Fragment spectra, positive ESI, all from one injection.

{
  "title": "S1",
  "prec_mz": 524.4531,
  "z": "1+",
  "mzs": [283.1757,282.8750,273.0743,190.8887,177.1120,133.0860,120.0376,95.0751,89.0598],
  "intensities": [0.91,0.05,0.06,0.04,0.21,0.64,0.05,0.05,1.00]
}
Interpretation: Ion C28H62NO7+, likely [M+NH4]+ of C28H58O7; structure open. Estimated probability 0.94. RT 11.8 min.
Fragment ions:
283.1757: C12H27O7+
Possible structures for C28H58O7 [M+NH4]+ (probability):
CCCCCCCCCCCCCCCCOCCOCCOCCOCCOCCOCCO: 0.45
CCCCCCCCCCCCCCC(C)OCCOCCOCCOCCOCCOCCO (in silico): 0.04
none of these: 0.51

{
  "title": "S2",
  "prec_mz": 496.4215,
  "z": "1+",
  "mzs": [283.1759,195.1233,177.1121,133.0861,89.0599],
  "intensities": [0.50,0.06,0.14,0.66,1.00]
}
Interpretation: Ion C26H58NO7+, likely [M+NH4]+ of C26H54O7; structure open. Class: Organooxygen compounds. Estimated probability 0.92. RT 11.8 min.
Fragment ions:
283.1759: C12H27O7+
195.1233: C8H19O5+
Possible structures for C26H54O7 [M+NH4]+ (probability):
3,6,9,12,15,18-Hexaoxadotriacontan-1-ol, CCCCCCCCCCCCCCOCCOCCOCCOCCOCCOCCO: 0.30
CCCCCCCCCCCCC(C)OCCOCCOCCOCCOCCOCCO (in silico): 0.07
none of these: 0.63

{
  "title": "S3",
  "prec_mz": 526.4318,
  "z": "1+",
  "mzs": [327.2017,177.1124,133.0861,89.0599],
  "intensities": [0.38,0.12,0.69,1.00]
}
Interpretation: Ion C27H60NO8+, likely [M+NH4]+ of C27H56O8; structure open. Class: Organooxygen compounds. Estimated probability 0.99. RT 11.6 min.
Fragment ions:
327.2017: C14H31O8+
Possible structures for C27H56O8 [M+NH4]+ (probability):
CCCCCCCCCCCCCOCCOCCOCCOCCOCCOCCOCCO: 0.19
CCCCCCCCCCCC(C)OCCOCCOCCOCCOCCOCCOCCO (in silico): 0.10
none of these: 0.71

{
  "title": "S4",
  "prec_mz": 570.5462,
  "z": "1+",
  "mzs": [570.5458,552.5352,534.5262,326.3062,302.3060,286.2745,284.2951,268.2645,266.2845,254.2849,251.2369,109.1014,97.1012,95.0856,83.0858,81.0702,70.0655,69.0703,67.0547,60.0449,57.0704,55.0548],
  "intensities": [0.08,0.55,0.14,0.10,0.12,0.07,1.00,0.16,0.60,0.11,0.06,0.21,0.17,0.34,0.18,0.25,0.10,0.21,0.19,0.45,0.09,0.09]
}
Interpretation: Ion C35H72NO4+, likely [M+H]+ of C35H71NO4; structure open. Class: Sphingolipids. Estimated probability 0.97. RT 12.9 min.
Fragment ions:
570.5458: C35H72NO4+ (precursor)
552.5352: C35H70NO3+ (H2O lost)
534.5262: C35H68NO2+ (2 H2O lost)
326.3062: C20H40NO2+
302.3060: C18H40NO2+
286.2745: C17H36NO2+
284.2951: C18H38NO+
268.2645: C17H34NO+
266.2845: C18H36N+
254.2849: C17H36N+
251.2369: C17H31O+
109.1014: C8H13+
97.1012: C7H13+
95.0856: C7H11+
83.0858: C6H11+
81.0702: C6H9+
70.0655: C4H8N+
69.0703: C5H9+
67.0547: C5H7+
60.0449: C2H6NO+
57.0704: C4H9+
55.0548: C4H7+

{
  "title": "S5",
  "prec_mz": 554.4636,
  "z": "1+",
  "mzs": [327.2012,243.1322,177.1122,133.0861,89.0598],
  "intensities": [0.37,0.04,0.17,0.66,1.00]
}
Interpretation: Ion C29H64NO8+, likely [M+NH4]+ of C29H60O8; structure open. Estimated probability 0.98. RT 11.6 min.
Fragment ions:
327.2012: C14H31O8+
Possible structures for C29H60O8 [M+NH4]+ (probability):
CCCCCCCCCCCCCCCOCCOCCOCCOCCOCCOCCOCCO: 0.24
CCCCCCCCCCCCCC(C)OCCOCCOCCOCCOCCOCCOCCO (in silico): 0.06
none of these: 0.70

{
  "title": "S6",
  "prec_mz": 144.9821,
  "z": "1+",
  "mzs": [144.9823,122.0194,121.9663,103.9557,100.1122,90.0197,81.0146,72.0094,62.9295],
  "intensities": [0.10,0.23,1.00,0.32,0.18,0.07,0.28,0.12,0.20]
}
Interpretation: No annotation. RT 14.2 min.

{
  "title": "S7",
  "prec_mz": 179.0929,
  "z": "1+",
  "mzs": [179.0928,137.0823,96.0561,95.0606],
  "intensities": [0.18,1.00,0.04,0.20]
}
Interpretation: Ion formula C8H11N4O+; adduct and structure open. Estimated probability 1.00. RT 13.8 min.
Fragment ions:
179.0928: C8H11N4O+ (precursor)
137.0823: C6H9N4+ (C2H2O lost)
96.0561: C4H6N3+ (C4H5NO lost)
95.0606: C5H7N2+ (C3H4N2O lost)

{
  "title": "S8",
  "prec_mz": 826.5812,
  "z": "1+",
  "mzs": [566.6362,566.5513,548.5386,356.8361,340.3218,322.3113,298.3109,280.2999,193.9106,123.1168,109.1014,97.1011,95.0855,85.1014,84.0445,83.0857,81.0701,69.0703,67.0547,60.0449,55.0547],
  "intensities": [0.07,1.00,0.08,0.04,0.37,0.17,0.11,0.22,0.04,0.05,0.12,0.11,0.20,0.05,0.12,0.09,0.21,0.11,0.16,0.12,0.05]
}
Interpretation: Ion C42H85NO12P+, likely [M+H]+ of C42H84NO12P; structure open. Class: Sphingolipids. Estimated probability 0.99. RT 14.0 min.
Fragment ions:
566.5513: C36H72NO3+
548.5386: C36H70NO2+
340.3218: C21H42NO2+
322.3113: C21H40NO+
298.3109: C19H40NO+
280.2999: C19H38N+
123.1168: C9H15+
109.1014: C8H13+
97.1011: C7H13+
95.0855: C7H11+
85.1014: C6H13+
84.0445: C4H6NO+
83.0857: C6H11+
81.0701: C6H9+
69.0703: C5H9+
67.0547: C5H7+
60.0449: C2H6NO+
55.0547: C4H7+

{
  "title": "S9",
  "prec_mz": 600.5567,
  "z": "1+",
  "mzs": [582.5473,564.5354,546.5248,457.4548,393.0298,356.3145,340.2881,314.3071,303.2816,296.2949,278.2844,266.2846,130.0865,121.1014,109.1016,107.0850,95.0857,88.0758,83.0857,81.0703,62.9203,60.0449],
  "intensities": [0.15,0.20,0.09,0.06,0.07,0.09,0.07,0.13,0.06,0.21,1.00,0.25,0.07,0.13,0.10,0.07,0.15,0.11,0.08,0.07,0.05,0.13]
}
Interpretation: Ion formula C36H74NO5+; adduct and structure open. Estimated probability 0.97. RT 11.9 min.
Fragment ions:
582.5473: C36H72NO4+ (H2O lost)
564.5354: C36H70NO3+ (2 H2O lost)
546.5248: C36H68NO2+ (3 H2O lost)
314.3071: C19H40NO2+
296.2949: C19H38NO+
278.2844: C19H36N+
266.2846: C18H36N+
130.0865: C6H12NO2+
121.1014: C9H13+
109.1016: C8H13+
107.0850: C8H11+
95.0857: C7H11+
88.0758: C4H10NO+
83.0857: C6H11+
81.0703: C6H9+
60.0449: C2H6NO+

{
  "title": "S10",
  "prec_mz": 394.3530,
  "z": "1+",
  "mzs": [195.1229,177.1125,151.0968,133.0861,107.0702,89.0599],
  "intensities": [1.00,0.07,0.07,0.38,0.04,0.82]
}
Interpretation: Ion C21H48NO5+, likely [M+NH4]+ of C21H44O5; structure open. Class: Organooxygen compounds. Estimated probability 0.98. RT 11.7 min.
Fragment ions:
195.1229: C8H19O5+
151.0968: C6H15O4+
107.0702: C4H11O3+
Possible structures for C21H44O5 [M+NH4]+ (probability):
2-[2-[2-(2-tridecoxyethoxy)ethoxy]ethoxy]ethanol, CCCCCCCCCCCCCOCCOCCOCCOCCO: 0.13
2-[2-[2-(2-tridecan-7-yloxyethoxy)ethoxy]ethoxy]ethanol, CCCCCCC(CCCCCC)OCCOCCOCCOCCO: 0.06
CCCCCCCCCCCC(C)OCCOCCOCCOCCO (in silico): 0.04
none of these: 0.77

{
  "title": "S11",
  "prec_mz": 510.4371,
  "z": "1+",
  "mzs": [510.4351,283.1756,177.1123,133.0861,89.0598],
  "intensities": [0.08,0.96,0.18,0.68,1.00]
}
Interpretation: Ion C27H60NO7+, likely [M+NH4]+ of C27H56O7; structure open. Estimated probability 0.96. RT 11.6 min.
Fragment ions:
510.4351: C27H60NO7+ (precursor)
283.1756: C12H27O7+
Possible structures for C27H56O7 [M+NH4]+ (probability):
CCCCCCCCCCCCCCCOCCOCCOCCOCCOCCOCCO: 0.36
CCCCCCCCCCCCCC(C)OCCOCCOCCOCCOCCOCCO (in silico): 0.07
none of these: 0.57

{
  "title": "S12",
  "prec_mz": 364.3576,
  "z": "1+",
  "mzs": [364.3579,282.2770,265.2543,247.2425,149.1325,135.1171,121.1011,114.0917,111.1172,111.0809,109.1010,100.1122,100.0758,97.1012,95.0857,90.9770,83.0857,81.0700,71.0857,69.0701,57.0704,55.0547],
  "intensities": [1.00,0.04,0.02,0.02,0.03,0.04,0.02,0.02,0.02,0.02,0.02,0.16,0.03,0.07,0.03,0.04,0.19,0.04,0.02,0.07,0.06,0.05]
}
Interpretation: Ion C24H46NO+, likely [M+H]+ of C24H45NO; structure open. Estimated probability 0.72. RT 12.7 min.
Fragment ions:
364.3579: C24H46NO+ (precursor)
247.2425: C18H31+
149.1325: C11H17+
135.1171: C10H15+
121.1011: C9H13+
114.0917: C6H12NO+
111.1172: C8H15+
111.0809: C7H11O+
109.1010: C8H13+
100.1122: C6H14N+
100.0758: C5H10NO+
97.1012: C7H13+
95.0857: C7H11+
83.0857: C6H11+
81.0700: C6H9+
71.0857: C5H11+
69.0701: C5H9+
57.0704: C4H9+
55.0547: C4H7+

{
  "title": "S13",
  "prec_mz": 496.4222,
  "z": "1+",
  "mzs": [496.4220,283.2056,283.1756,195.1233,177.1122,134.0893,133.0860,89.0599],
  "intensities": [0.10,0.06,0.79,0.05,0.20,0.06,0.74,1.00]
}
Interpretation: Ion C26H58NO7+, likely [M+NH4]+ of C26H54O7; structure open. Class: Organooxygen compounds. Estimated probability 0.91. RT 11.4 min.
Fragment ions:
496.4220: C26H58NO7+ (precursor)
283.1756: C12H27O7+
195.1233: C8H19O5+
Possible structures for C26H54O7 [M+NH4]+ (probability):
3,6,9,12,15,18-Hexaoxadotriacontan-1-ol, CCCCCCCCCCCCCCOCCOCCOCCOCCOCCOCCO: 0.30
CCCCCCCCCCCCC(C)OCCOCCOCCOCCOCCOCCO (in silico): 0.07
none of these: 0.63

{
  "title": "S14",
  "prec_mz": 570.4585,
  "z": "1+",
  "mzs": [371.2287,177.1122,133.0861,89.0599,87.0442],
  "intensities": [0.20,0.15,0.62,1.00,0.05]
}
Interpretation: Ion C29H64NO9+, likely [M+NH4]+ of C29H60O9; structure open. Class: Organooxygen compounds. Estimated probability 0.96. RT 11.6 min.
Fragment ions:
371.2287: C16H35O9+
177.1122: C8H17O4+
133.0861: C6H13O3+
89.0599: C4H9O2+
87.0442: C4H7O2+
Possible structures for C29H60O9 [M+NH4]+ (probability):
CCCCCCCCCCCC(C)OCCOCCOCCOCCOCCOCCOCCOCCO: 0.26
CCCCCCCCCCCCCOCCOCCOCCOCCOCCOCCOCCOCCO: 0.14
CCCCCCCCCCC(CC)OCCOCCOCCOCCOCCOCCOCCOCCO (in silico): 0.04
CCCCCCC(CCCCCC)OCCOCCOCCOCCOCCOCCOCCOCCO (in silico): 0.03
none of these: 0.53

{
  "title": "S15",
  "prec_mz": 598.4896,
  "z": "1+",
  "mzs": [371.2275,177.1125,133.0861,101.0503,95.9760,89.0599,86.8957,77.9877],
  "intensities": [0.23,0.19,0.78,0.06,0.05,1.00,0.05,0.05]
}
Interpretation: Ion C31H68NO9+, likely [M+NH4]+ of C31H64O9; structure open. Estimated probability 0.92. RT 11.6 min.
Fragment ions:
371.2275: C16H35O9+
Possible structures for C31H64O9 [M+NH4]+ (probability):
CCCCCCCCCCCCCCCOCCOCCOCCOCCOCCOCCOCCOCCO: 0.26
CCCCCCCCCCCCCC(C)OCCOCCOCCOCCOCCOCCOCCOCCO (in silico): 0.05
CC(C)CCCC(C)CCCC(C)CCOCCOCCOCCOCCOCCOCCOCCOCCO: 0.04
none of these: 0.65

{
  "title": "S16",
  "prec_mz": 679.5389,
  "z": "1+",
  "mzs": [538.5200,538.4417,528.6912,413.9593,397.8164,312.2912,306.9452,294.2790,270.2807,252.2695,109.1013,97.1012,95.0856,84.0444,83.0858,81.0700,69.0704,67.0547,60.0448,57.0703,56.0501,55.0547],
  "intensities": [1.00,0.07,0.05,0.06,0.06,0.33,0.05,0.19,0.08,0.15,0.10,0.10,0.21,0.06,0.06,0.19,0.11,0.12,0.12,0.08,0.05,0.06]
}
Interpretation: [M+H]+ of PE-Cer 34:0;O3, C36H75N2O7P. Estimated probability 0.97. RT 12.1 min.
Fragment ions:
538.5200: C34H68NO3+
312.2912: C19H38NO2+
294.2790: C19H36NO+
252.2695: C17H34N+
109.1013: C8H13+
97.1012: C7H13+
95.0856: C7H11+
84.0444: C4H6NO+
83.0858: C6H11+
81.0700: C6H9+
69.0704: C5H9+
67.0547: C5H7+
60.0448: C2H6NO+
57.0703: C4H9+
56.0501: C3H6N+
55.0547: C4H7+

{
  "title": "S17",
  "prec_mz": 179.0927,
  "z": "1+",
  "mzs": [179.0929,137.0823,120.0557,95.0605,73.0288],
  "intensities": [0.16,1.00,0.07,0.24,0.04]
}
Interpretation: Ion formula C8H11N4O+; adduct and structure open. Estimated probability 1.00. RT 15.0 min.
Fragment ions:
179.0929: C8H11N4O+ (precursor)
137.0823: C6H9N4+ (C2H2O lost)
120.0557: C6H6N3+ (C2H5NO lost)
95.0605: C5H7N2+ (C3H4N2O lost)

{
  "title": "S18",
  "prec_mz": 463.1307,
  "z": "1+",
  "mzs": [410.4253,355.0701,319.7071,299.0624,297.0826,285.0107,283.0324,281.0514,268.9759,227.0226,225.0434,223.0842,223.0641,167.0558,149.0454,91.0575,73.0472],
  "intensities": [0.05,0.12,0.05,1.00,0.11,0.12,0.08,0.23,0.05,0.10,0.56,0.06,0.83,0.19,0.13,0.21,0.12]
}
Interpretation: C23H25F3N2O5S, [M+H-2H2O]+, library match (level 2). SMILES c1ccc2c(c1S(=O)(=O)N1C(C)CN(c3ccc(OC(F)(F)F)cc3)CC1C)CC(C(=O)O)C2 A positional isomer or stereoisomer could give the same spectrum. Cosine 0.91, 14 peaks. RT 11.6 min.
Fragment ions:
299.0624: C16H9F2N2O2+
281.0514: C16H7F2N2O+
91.0575: C4H11S+

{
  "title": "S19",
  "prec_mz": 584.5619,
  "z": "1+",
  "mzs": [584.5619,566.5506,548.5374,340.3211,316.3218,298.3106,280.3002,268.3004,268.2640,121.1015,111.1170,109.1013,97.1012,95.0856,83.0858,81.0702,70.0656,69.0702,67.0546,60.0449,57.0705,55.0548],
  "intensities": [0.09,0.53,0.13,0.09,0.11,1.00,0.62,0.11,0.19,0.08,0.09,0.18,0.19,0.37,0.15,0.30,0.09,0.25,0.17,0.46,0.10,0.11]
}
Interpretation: Ion C36H74NO4+, likely [M+H]+ of C36H73NO4; structure open. Class: Sphingolipids. Estimated probability 0.99. RT 13.8 min.
Fragment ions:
584.5619: C36H74NO4+ (precursor)
566.5506: C36H72NO3+ (H2O lost)
340.3211: C21H42NO2+
316.3218: C19H42NO2+
298.3106: C19H40NO+
280.3002: C19H38N+
268.3004: C18H38N+
268.2640: C17H34NO+
121.1015: C9H13+
111.1170: C8H15+
109.1013: C8H13+
97.1012: C7H13+
95.0856: C7H11+
83.0858: C6H11+
81.0702: C6H9+
70.0656: C4H8N+
69.0702: C5H9+
67.0546: C5H7+
60.0449: C2H6NO+
57.0705: C4H9+
55.0548: C4H7+

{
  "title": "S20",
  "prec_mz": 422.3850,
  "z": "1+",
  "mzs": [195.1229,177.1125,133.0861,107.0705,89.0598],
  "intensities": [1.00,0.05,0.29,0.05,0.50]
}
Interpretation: Ion C23H52NO5+, likely [M+NH4]+ of C23H48O5; structure open. Estimated probability 0.93. RT 11.7 min.
Fragment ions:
195.1229: C8H19O5+
107.0705: C4H11O3+
Possible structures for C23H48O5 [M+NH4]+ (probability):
2-[2-[2-(2-pentadecoxyethoxy)ethoxy]ethoxy]ethanol, CCCCCCCCCCCCCCCOCCOCCOCCOCCO: 0.48
none of these: 0.52

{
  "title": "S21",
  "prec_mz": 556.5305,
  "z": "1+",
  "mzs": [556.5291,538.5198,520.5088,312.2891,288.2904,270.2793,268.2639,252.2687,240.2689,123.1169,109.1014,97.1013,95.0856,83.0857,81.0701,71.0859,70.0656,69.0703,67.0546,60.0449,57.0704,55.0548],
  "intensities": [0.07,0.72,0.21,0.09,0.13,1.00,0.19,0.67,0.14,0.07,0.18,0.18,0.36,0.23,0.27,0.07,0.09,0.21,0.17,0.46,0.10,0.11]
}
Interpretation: Ion C34H70NO4+, likely [M+H]+ of C34H69NO4; structure open. Class: Sphingolipids. Estimated probability 0.99. RT 12.0 min.
Fragment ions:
556.5291: C34H70NO4+ (precursor)
538.5198: C34H68NO3+ (H2O lost)
520.5088: C34H66NO2+ (2 H2O lost)
312.2891: C19H38NO2+
288.2904: C17H38NO2+
270.2793: C17H36NO+
268.2639: C17H34NO+
252.2687: C17H34N+
240.2689: C16H34N+
123.1169: C9H15+
109.1014: C8H13+
97.1013: C7H13+
95.0856: C7H11+
83.0857: C6H11+
81.0701: C6H9+
71.0859: C5H11+
70.0656: C4H8N+
69.0703: C5H9+
67.0546: C5H7+
60.0449: C2H6NO+
57.0704: C4H9+
55.0548: C4H7+

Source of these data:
Instrument: Q Exactive
Sample: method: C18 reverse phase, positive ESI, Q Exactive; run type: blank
Dataset: Bacteroides thetaiotaomicron
Keywords: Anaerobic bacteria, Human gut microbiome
